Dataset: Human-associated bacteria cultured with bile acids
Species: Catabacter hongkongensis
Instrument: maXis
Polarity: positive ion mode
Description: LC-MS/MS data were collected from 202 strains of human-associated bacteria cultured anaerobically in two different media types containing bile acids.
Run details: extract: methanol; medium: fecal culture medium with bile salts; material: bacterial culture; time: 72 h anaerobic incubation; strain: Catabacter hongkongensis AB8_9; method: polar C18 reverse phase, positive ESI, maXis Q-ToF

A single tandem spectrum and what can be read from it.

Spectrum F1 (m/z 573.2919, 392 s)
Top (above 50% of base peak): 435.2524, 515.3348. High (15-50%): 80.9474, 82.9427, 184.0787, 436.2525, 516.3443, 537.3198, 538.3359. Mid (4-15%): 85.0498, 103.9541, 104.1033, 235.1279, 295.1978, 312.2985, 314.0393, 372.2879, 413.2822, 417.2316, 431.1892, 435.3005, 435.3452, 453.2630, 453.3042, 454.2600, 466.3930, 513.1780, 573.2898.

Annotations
F1 (573.2919): No confident match or formula.
